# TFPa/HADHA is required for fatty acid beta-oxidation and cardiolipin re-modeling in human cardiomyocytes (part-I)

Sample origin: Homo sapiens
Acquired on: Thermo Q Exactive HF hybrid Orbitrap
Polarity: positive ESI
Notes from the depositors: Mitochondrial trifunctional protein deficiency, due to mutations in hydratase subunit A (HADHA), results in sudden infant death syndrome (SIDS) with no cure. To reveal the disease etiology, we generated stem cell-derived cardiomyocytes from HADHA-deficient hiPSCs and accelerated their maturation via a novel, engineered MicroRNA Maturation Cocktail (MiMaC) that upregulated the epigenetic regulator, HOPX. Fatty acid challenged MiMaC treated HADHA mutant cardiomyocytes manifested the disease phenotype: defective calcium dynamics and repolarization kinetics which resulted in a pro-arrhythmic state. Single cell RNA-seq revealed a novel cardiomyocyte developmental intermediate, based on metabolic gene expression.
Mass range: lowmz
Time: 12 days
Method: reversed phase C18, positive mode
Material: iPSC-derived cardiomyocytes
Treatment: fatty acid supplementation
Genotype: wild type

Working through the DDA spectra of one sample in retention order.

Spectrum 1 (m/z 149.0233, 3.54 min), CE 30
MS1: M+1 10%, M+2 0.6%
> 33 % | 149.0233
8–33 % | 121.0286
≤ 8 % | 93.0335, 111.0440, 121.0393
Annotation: Ion formula C8H5O3+; adduct and structure open. Estimated probability 1.00.

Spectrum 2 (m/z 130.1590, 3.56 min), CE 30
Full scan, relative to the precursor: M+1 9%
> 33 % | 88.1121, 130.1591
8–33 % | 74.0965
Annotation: Ion formula C8H20N+; adduct and structure open. Estimated probability 1.00.

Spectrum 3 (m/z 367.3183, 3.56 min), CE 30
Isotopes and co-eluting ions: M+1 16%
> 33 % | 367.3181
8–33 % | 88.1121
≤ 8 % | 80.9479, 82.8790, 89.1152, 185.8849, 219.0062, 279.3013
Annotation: No annotation.

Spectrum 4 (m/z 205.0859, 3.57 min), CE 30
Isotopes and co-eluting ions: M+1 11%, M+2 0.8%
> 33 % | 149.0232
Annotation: Ion formula C12H13O3+; adduct and structure open. Estimated probability 0.99.

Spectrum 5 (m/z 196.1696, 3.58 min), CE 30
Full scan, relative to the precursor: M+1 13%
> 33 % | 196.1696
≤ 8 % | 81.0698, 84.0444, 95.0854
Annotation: Ion formula C12H22NO+; adduct and structure open. Estimated probability 1.00.

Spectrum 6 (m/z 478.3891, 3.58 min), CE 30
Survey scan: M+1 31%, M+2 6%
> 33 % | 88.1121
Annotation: Ion formula C29H52NO4+; adduct and structure open. Likely class: Steroids and steroid derivatives. Estimated probability 0.93.

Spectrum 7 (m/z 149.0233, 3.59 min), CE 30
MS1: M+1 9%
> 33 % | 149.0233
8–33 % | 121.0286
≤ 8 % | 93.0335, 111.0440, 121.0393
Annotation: Fragment formulas: 121.0286 C7H5O2+, 93.0335 C6H5O+. Ion formula C8H5O3+; adduct and structure open. Estimated probability 1.00.

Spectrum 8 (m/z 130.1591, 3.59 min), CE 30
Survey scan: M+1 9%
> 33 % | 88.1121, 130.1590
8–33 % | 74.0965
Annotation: Main product ions: 88.1121 C5H14N+, 74.0965 C4H12N+. Ion formula C8H20N+; adduct and structure open. Likely class: Organonitrogen compounds. Estimated probability 1.00.
